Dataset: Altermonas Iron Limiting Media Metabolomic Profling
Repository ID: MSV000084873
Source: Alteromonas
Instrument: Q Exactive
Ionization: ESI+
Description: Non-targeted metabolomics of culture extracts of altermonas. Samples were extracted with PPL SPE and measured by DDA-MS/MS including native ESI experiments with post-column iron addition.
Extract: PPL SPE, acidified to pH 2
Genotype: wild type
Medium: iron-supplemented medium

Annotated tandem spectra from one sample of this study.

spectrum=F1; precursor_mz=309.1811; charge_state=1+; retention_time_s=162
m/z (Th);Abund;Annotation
309.1808;7.4;C16H25N2O4+ precursor
196.0970;100.0;C10H14NO3+
192.0656;5.6;
179.0704;54.3;C10H11O3+
162.0762;5.1;
147.0441;5.4;C9H7O2+
137.0598;14.9;C8H9O2+
136.0758;46.4;C8H10NO+
120.0811;12.6;C8H10N+
86.0970;91.7;C5H12N+
Interpretation: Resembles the [M+H]+ spectrum of Ile-Tyr (CCC(C)C(N)C(=O)NC(Cc1ccc(O)cc1)C(=O)O, m/z 295.1652); the precursor differs by +CH2. (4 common, 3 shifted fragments) Ion C16H25N2O4+, neutral C16H24N2O4. Reads as one more CH2 (methylated form or homolog). The scaffold is a hypothesis.

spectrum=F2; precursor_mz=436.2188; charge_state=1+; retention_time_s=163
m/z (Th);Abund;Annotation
436.2192;100.0;C20H30N5O6+ precursor
418.2084;9.0;C20H28N5O5+ (H2O lost)
323.1350;17.2;C14H19N4O5+
307.1765;13.0;C15H23N4O3+
288.0979;9.9;C14H14N3O4+
277.1296;54.8;C13H17N4O3+
260.1031;49.9;C13H14N3O3+
214.0976;17.0;C12H12N3O+
148.0870;27.4;C8H10N3+
131.0605;59.6;C8H7N2+
Interpretation: Ion C20H30N5O6+, likely [M+H]+ of C20H29N5O6; structure open. Confidence 0.96.

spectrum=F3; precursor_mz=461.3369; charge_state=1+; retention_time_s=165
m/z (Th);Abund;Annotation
231.1705;100.0;C11H23N2O3+
231.1341;10.7;C10H19N2O4+
214.1076;29.7;C10H16NO4+
185.1651;8.4;C10H21N2O+
168.1021;11.0;C9H14NO2+
132.1021;11.7;C6H14NO2+
118.0866;4.0;
100.0398;7.1;C4H6NO2+
86.0971;94.3;C5H12N+
Interpretation: The ion is C22H45N4O6+. Confidence 1.00.

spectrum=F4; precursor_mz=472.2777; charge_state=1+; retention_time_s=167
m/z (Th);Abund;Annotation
339.2028;49.2;C16H27N4O4+
311.2078;24.0;
294.1812;11.7;C15H24N3O3+
258.1449;21.4;C11H20N3O4+
240.1343;100.0;C11H18N3O3+
171.1129;42.6;C8H15N2O2+
159.1129;21.2;C7H15N2O2+
143.1180;74.0;C7H15N2O+
116.0709;25.5;C5H10NO2+
86.0970;36.4;C5H12N+
Interpretation: Ion C21H38N5O7+, likely [M+H]+ of C21H37N5O7; structure open. Confidence 0.99.

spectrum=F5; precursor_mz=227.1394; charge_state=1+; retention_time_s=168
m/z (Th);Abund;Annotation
227.1391;100.0;C11H19N2O3+ precursor
209.1286;4.4;C11H17N2O2+ (H2O lost)
199.1443;7.9;C10H19N2O2+ (CO lost)
181.1337;16.5;C10H17N2O+ (CH2O2 lost)
153.1387;12.3;C9H17N2+ (C2H2O3 lost)
136.1122;3.0;C9H14N+ (C2H5NO3 lost)
114.0917;3.9;C6H12NO+
114.0553;9.2;C5H8NO2+
86.0970;64.9;C5H12N+
86.0607;27.7;C4H8NO+
Interpretation: Ion C11H19N2O3+, likely [M+H]+ of C11H18N2O3; structure open. Likely class: Carboxylic acids and derivatives. Confidence 0.98.
Candidates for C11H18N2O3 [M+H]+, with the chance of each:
- 0.27 CC(C)CC1NC(=O)C2C(O)CCN2C1=O
- 0.12 cyclo(L-Leu-L-4-Hyp), CC(C)CC1NC(=O)C2CC(O)CN2C1=O
- 0.09 cyclo(2-Hydroxy-Pro-Leu), CC(C)CC1NC(=O)C2(O)CCCN2C1=O
- 0.06 CCC(C)C1NC(=O)C2C(O)CCN2C1=O
- 0.06 CC(C)CC1N=C(O)C2CCC(O)N2C1=O
- 0.40 something else

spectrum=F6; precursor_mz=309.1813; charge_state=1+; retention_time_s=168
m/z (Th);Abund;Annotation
309.1805;8.9;C16H25N2O4+ precursor
249.1600;3.5;C14H21N2O2+ (C2H4O2 lost)
196.0970;100.0;C10H14NO3+
179.0704;48.9;C10H11O3+
147.0442;4.5;C9H7O2+
137.0598;12.9;C8H9O2+
136.0759;43.0;C8H10NO+
119.0494;4.5;C8H7O+
86.0971;85.0;C5H12N+
Interpretation: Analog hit: Ile-Tyr | CCC(C)C(N)C(=O)NC(Cc1ccc(O)cc1)C(=O)O | [M+H]+ | delta +14.0157 | +CH2. 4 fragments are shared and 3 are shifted. Likely C16H24N2O4, observed as [M+H]+. Likely change: one more CH2 (methylated form or homolog). The scaffold is a hypothesis.

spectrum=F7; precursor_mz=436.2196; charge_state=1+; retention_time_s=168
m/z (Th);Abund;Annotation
436.2193;100.0;C20H30N5O6+ precursor
323.1351;13.9;C14H19N4O5+
307.1765;15.5;C15H23N4O3+
288.0979;8.9;C14H14N3O4+
277.1297;59.6;C13H17N4O3+
260.1031;56.6;C13H14N3O3+
250.1187;12.5;C12H16N3O3+
214.0976;18.8;C12H12N3O+
148.0870;29.9;C8H10N3+
131.0606;67.7;C8H7N2+
Interpretation: Ion C20H30N5O6+, likely [M+H]+ of C20H29N5O6; structure open. Confidence 0.96.

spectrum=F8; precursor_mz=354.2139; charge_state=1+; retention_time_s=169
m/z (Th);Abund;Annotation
354.2136;100.0;C16H28N5O4+ precursor
295.1653;40.1;C15H23N2O4+ (CH5N3 lost)
294.1814;12.2;C15H24N3O3+ (CH4N2O lost)
249.1599;5.0;C14H21N2O2+
225.1234;5.6;C11H17N2O3+
181.0972;4.9;C9H13N2O2+
153.1023;4.8;C8H13N2O+
136.0758;4.8;C8H10NO+
86.0970;5.7;C5H12N+
84.0450;7.8;C4H6NO+
Interpretation: Ion C16H28N5O4+, likely [M+H]+ of C16H27N5O4; structure open. Confidence 0.86.

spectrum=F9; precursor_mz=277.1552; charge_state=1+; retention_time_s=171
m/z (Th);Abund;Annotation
277.1550;100.0;C15H21N2O3+ precursor
217.1338;6.3;C13H17N2O+ (C2H4O2 lost)
180.1021;84.2;C10H14NO2+ (C5H7NO lost)
120.0811;35.6;C8H10N+
Interpretation: The ion is C15H21N2O3+. Likely class: Carboxylic acids and derivatives. Confidence 0.99.

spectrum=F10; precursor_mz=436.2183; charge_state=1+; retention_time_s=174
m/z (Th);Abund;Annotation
436.2190;100.0;C20H30N5O6+ precursor
418.2087;14.0;C20H28N5O5+ (H2O lost)
323.1351;12.9;C14H19N4O5+
307.1765;15.8;C15H23N4O3+
277.1296;56.4;C13H17N4O3+
260.1032;54.0;C13H14N3O3+
250.1187;11.4;C12H16N3O3+
214.0977;19.4;C12H12N3O+
148.0870;30.9;C8H10N3+
131.0606;63.1;C8H7N2+
Interpretation: Ion C20H30N5O6+, likely [M+H]+ of C20H29N5O6; structure open. Likely class: Carboxylic acids and derivatives. Confidence 0.96.

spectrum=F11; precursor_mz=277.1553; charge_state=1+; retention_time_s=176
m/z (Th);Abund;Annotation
277.1551;100.0;C15H21N2O3+ precursor
217.1339;7.1;C13H17N2O+ (C2H4O2 lost)
180.1022;81.8;C10H14NO2+ (C5H7NO lost)
130.0866;9.2;C6H12NO2+
120.0812;37.9;C8H10N+
Interpretation: The ion is C15H21N2O3+. Confidence 0.99.

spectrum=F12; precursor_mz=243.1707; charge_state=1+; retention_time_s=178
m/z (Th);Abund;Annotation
243.1704;52.4;C12H23N2O3+ precursor
197.1286;53.2;C10H17N2O2+ (C2H6O lost)
183.1491;4.6;C10H19N2O+ (C2H4O2 lost)
183.1131;11.2;C9H15N2O2+ (C3H8O lost)
146.1177;14.8;C7H16NO2+ (C5H7NO lost)
132.1021;6.9;C6H14NO2+
126.0552;62.7;C6H8NO2+
98.0606;100.0;C5H8NO+
86.0970;15.0;C5H12N+
84.0450;7.9;C4H6NO+
Interpretation: Ion C12H23N2O3+, likely [M+H]+ of C12H22N2O3; structure open. Confidence 0.85.
